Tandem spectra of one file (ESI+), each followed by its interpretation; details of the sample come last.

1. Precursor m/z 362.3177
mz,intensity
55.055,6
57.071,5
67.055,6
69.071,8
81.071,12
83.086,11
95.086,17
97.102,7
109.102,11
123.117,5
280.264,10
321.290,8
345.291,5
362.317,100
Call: The ion is best explained as C22H40N3O+. Retention time: 85.4 min.
Peaks: 55.055: C4H7+ | 57.071: C4H9+ | 67.055: C5H7+ | 69.071: C5H9+ | 81.071: C6H9+ | 83.086: C6H11+ | 95.086: C7H11+ | 97.102: C7H13+ | 109.102: C8H13+ | 123.117: C9H15+ | 280.264: C18H34NO+ loss of C4H6N2 | 321.290: C20H37N2O+ loss of C2H3N | 345.291: C22H37N2O+ loss of NH3 | 362.317: C22H40N3O+ precursor

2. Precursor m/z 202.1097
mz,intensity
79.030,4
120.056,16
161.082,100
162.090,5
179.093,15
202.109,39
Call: Composition C10H12N5+; not identified further. Retention time: 85.4 min.
Peaks: 79.030: C4H3N2+ | 120.056: C6H6N3+ loss of C4H6N2 | 161.082: C8H9N4+ loss of C2H3N | 202.109: C10H12N5+ precursor

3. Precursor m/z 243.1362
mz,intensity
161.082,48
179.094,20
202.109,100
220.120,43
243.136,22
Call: Composition C12H15N6+; not identified further. Another ion of the same compound would help confirm this. Retention time: 85.3 min.
Peaks: 161.082: C8H9N4+ loss of C4H6N2 | 202.109: C10H12N5+ loss of C2H3N | 243.136: C12H15N6+ precursor

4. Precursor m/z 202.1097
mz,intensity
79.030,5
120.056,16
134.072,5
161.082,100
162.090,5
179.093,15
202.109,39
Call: Composition C10H12N5+; not identified further. Retention time: 85.3 min.
Peaks: 79.030: C4H3N2+ | 120.056: C6H6N3+ loss of C4H6N2 | 134.072: C7H8N3+ loss of C3H4N2 | 161.082: C8H9N4+ loss of C2H3N | 202.109: C10H12N5+ precursor

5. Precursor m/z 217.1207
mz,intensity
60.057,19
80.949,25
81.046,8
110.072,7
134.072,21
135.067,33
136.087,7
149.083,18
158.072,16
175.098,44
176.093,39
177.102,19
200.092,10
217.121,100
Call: Composition C10H13N6+; not identified further. Retention time: 85.3 min.
Peaks: 81.046: C4H5N2+ | 110.072: C5H8N3+ | 134.072: C7H8N3+ loss of C3H5N3 | 135.067: C6H7N4+ loss of C4H6N2 | 136.087: C7H10N3+ loss of C3H3N3 | 149.083: C7H9N4+ loss of C3H4N2 | 158.072: C9H8N3+ loss of CH5N3 | 175.098: C9H11N4+ loss of CH2N2 | 176.093: C8H10N5+ loss of C2H3N | 177.102: C8H11N5+• | 217.121: C10H13N6+ precursor

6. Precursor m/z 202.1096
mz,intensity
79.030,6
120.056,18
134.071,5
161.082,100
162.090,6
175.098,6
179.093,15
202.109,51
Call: Composition C10H12N5+; not identified further. Retention time: 85.4 min.
Peaks: 79.030: C4H3N2+ | 120.056: C6H6N3+ loss of C4H6N2 | 134.071: C7H8N3+ loss of C3H4N2 | 161.082: C8H9N4+ loss of C2H3N | 175.098: C9H11N4+ loss of HCN | 202.109: C10H12N5+ precursor

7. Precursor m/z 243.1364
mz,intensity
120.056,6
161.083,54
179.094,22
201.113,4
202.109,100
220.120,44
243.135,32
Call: Composition C12H15N6+; not identified further. Another ion of the same compound would help confirm this. Retention time: 85.3 min.
Peaks: 120.056: C6H6N3+ | 161.083: C8H9N4+ loss of C4H6N2 | 202.109: C10H12N5+ loss of C2H3N | 243.135: C12H15N6+ precursor

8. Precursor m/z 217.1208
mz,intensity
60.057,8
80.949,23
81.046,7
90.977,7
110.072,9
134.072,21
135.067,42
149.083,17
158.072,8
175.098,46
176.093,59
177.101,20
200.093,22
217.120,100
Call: Composition C10H13N6+; not identified further. Retention time: 85.3 min.
Peaks: 81.046: C4H5N2+ | 110.072: C5H8N3+ | 134.072: C7H8N3+ loss of C3H5N3 | 135.067: C6H7N4+ loss of C4H6N2 | 149.083: C7H9N4+ loss of C3H4N2 | 158.072: C9H8N3+ loss of CH5N3 | 175.098: C9H11N4+ loss of CH2N2 | 176.093: C8H10N5+ loss of C2H3N | 177.101: C8H11N5+• | 200.093: C10H10N5+ loss of NH3 | 217.120: C10H13N6+ precursor

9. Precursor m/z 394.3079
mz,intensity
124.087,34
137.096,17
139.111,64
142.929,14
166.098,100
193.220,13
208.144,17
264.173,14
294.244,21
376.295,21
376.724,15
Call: Formula only (level 4): C22H39N3O3, [M+H]+. Retention time: 85.4 min.
Peaks: 124.087: C6H10N3+ | 166.098: C8H12N3O+ | 208.144: C11H18N3O+ | 264.173: C16H24O3+• | 294.244: C18H32NO2+ | 376.295: C22H38N3O2+ loss of H2O

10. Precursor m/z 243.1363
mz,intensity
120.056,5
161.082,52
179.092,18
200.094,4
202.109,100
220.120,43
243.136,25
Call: Composition C12H15N6+; not identified further. Another ion of the same compound would help confirm this. Retention time: 85.3 min.
Peaks: 120.056: C6H6N3+ | 161.082: C8H9N4+ loss of C4H6N2 | 200.094: C10H10N5+ loss of C2H5N | 202.109: C10H12N5+ loss of C2H3N | 243.136: C12H15N6+ precursor

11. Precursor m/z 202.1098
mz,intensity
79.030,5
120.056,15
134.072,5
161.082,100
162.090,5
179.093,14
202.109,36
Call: Composition C10H12N5+; not identified further. Retention time: 85.3 min.
Peaks: 79.030: C4H3N2+ | 120.056: C6H6N3+ loss of C4H6N2 | 134.072: C7H8N3+ loss of C3H4N2 | 161.082: C8H9N4+ loss of C2H3N | 202.109: C10H12N5+ precursor

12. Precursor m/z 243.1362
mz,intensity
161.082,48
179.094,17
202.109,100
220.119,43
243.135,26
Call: Composition C12H15N6+; not identified further. Another ion of the same compound would help confirm this. Retention time: 85.4 min.
Peaks: 161.082: C8H9N4+ loss of C4H6N2 | 202.109: C10H12N5+ loss of C2H3N | 243.135: C12H15N6+ precursor

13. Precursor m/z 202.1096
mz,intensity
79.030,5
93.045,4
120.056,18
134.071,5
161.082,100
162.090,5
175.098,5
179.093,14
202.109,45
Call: Composition C10H12N5+; not identified further. Retention time: 85.4 min.
Peaks: 79.030: C4H3N2+ | 93.045: C5H5N2+ | 120.056: C6H6N3+ loss of C4H6N2 | 134.071: C7H8N3+ loss of C3H4N2 | 161.082: C8H9N4+ loss of C2H3N | 175.098: C9H11N4+ loss of HCN | 202.109: C10H12N5+ precursor

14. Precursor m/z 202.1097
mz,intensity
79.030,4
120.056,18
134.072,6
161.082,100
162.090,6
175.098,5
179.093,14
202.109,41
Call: Composition C10H12N5+; not identified further. Retention time: 85.4 min.
Peaks: 79.030: C4H3N2+ | 120.056: C6H6N3+ loss of C4H6N2 | 134.072: C7H8N3+ loss of C3H4N2 | 161.082: C8H9N4+ loss of C2H3N | 175.098: C9H11N4+ loss of HCN | 202.109: C10H12N5+ precursor

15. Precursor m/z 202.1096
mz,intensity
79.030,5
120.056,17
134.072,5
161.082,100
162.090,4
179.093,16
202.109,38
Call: Composition C10H12N5+; not identified further. Retention time: 85.4 min.
Peaks: 79.030: C4H3N2+ | 120.056: C6H6N3+ loss of C4H6N2 | 134.072: C7H8N3+ loss of C3H4N2 | 161.082: C8H9N4+ loss of C2H3N | 202.109: C10H12N5+ precursor

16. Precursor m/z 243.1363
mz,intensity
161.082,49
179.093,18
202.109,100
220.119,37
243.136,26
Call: Composition C12H15N6+; not identified further. Another ion of the same compound would help confirm this. Retention time: 85.5 min.
Peaks: 161.082: C8H9N4+ loss of C4H6N2 | 202.109: C10H12N5+ loss of C2H3N | 243.136: C12H15N6+ precursor

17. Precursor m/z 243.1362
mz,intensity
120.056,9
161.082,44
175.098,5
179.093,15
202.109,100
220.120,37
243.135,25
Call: Composition C12H15N6+; not identified further. Another ion of the same compound would help confirm this. Retention time: 85.4 min.
Peaks: 120.056: C6H6N3+ | 161.082: C8H9N4+ loss of C4H6N2 | 175.098: C9H11N4+ loss of C3H4N2 | 202.109: C10H12N5+ loss of C2H3N | 243.135: C12H15N6+ precursor

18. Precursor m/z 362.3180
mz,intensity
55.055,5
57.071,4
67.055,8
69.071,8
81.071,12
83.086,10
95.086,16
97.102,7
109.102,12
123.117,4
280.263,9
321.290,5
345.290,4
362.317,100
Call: Formula only (level 4): ion C22H40N3O+; adduct uncertain. Retention time: 85.4 min.
Peaks: 55.055: C4H7+ | 57.071: C4H9+ | 67.055: C5H7+ | 69.071: C5H9+ | 81.071: C6H9+ | 83.086: C6H11+ | 95.086: C7H11+ | 97.102: C7H13+ | 109.102: C8H13+ | 123.117: C9H15+ | 280.263: C18H34NO+ loss of C4H6N2 | 321.290: C20H37N2O+ loss of C2H3N | 345.290: C22H37N2O+ loss of NH3 | 362.317: C22H40N3O+ precursor

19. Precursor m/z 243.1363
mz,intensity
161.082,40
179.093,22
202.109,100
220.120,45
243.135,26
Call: Composition C12H15N6+; not identified further. Another ion of the same compound would help confirm this. Retention time: 85.4 min.
Peaks: 161.082: C8H9N4+ loss of C4H6N2 | 202.109: C10H12N5+ loss of C2H3N | 243.135: C12H15N6+ precursor

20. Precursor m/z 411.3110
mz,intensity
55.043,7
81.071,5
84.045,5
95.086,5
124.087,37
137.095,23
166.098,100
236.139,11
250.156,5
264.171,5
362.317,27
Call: Unassigned. Retention time: 85.4 min.

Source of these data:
Organism or sample type: Streptomyces coelicolor
Instrument: Diones UltiMate 3000
Preparation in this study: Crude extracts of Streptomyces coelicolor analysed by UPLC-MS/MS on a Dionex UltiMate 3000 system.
Title: Streptomyces data August 2019
